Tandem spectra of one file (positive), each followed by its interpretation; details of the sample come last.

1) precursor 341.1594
>70%:
121.1014 [C9H13+], 93.0704 [C7H9+]
10-30%:
167.1066 [C10H15O2+ (loss of C7H10O5)], 149.0963 [C10H13O+ (loss of C7H12O6)], 137.0598 [C8H9O2+], 107.0861 [C8H11+], 105.0703 [C8H9+], 91.0548 [C7H7+], 79.0549 [C6H7+]
<10%:
309.1114, 297.1122, 279.1010, 219.0802, 187.0750 [C12H11O2+ (loss of C5H14O5)], 165.0548 [C9H9O3+ (loss of C8H16O4)], 163.0751 [C10H11O2+ (loss of C7H14O5)], 139.1115 [C9H15O+], 131.0494 [C9H7O+], 111.0805 [C7H11O+], 103.0545 [C8H7+], 95.0496 [C6H7O+], 83.0497 [C5H7O+], 75.0447 [C3H7O2+], 69.0344 [C4H5O+], 55.0551 [C4H7+]
-> Composition C17H25O7+; not identified further. Energy setting: 27.5.

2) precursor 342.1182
>70%:
138.0550 [C7H8NO2+]
<10%:
85.0291 [C4H5O2+], 81.0342 [C5H5O+], 69.0343 [C4H5O+]
-> Composition C15H20NO8+; not identified further. Energy setting: 27.5.

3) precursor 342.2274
>70%:
81.0705 [C6H9+], 79.0550 [C6H7+], 67.0549 [C5H7+]
30-70%:
256.0968, 137.0601 [C8H9O2+], 131.0491 [C9H7O+], 121.0285 [C7H5O2+], 117.0698 [C9H9+], 107.0494 [C7H7O+], 105.0701 [C8H9+], 103.0546 [C8H7+], 95.0860 [C7H11+], 95.0496 [C6H7O+], 93.0704 [C7H9+], 91.0546 [C7H7+], 71.0499 [C4H7O+], 69.0706 [C5H9+], 55.0550 [C4H7+]
10-30%:
311.1254, 227.1642 [C13H23O3+ (loss of C5H9NO2)], 159.0807 [C11H11O+ (loss of C7H21NO4)], 135.0443 [C8H7O2+], 125.0961 [C8H13O+], 121.0654 [C8H9O+], 119.0857 [C9H11+], 109.1014 [C8H13+], 109.0286 [C6H5O2+], 107.0861 [C8H11+]
-> Composition C18H32NO5+; not identified further. Energy setting: 27.5.

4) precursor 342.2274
>70%:
227.1278 [C12H19O4+ (loss of C6H13NO)], 209.1174 [C12H17O3+ (loss of C6H15NO2)]
30-70%:
307.1901 [C18H27O4+ (loss of H2O + NH3)], 214.1801 [C12H24NO2+ (loss of C6H8O3)], 191.1065, 163.1122 [C11H15O+ (loss of C7H17NO4)], 111.0443 [C6H7O2+], 97.0654 [C6H9O+], 95.0496 [C6H7O+], 93.0704 [C7H9+], 91.0547 [C7H7+], 83.0496 [C5H7O+], 81.0705 [C6H9+], 79.0550 [C6H7+], 67.0551 [C5H7+], 55.0551 [C4H7+]
10-30%:
289.1792, 212.1433 [C15H18N+ (loss of C3H14O5)], 163.0388 [C9H7O3+ (loss of C9H25NO2)], 145.1014 [C11H13+ (loss of C7H19NO5)], 107.0860 [C8H11+], 107.0496 [C7H7O+], 105.0701 [C8H9+], 83.0862 [C6H11+], 81.0341 [C5H5O+], 57.0343 [C3H5O+], 56.9655, 55.0187 [C3H3O+]
-> Composition C18H32NO5+; not identified further. Energy setting: 27.5.

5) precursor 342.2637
>70%:
93.0704 [C7H9+], 91.0548 [C7H7+], 81.0705 [C6H9+], 67.0550 [C5H7+]
30-70%:
311.1258, 145.1013 [C11H13+ (loss of C8H23NO4)], 135.1170 [C10H15+], 121.1015 [C9H13+], 119.0860 [C9H11+], 117.0706 [C9H9+], 107.0863 [C8H11+], 105.0703 [C8H9+], 95.0859 [C7H11+], 79.0548 [C6H7+], 69.0705 [C5H9+], 55.0550 [C4H7+]
10-30%:
264.0267, 224.9577, 207.0874, 133.1008 [C10H13+], 131.0858 [C10H11+], 109.1019 [C8H13+], 95.0496 [C6H7O+], 83.0862 [C6H11+], 83.0496 [C5H7O+], 71.0499 [C4H7O+], 58.0658
-> Composition C19H36NO4+; not identified further. Energy setting: 27.5.

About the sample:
Species named by the depositors: Lonicera japonica
MS platform: Q Exactive
Data set: Reference metabolome of Lonicera japonica, several tissues, redundant spectra removed
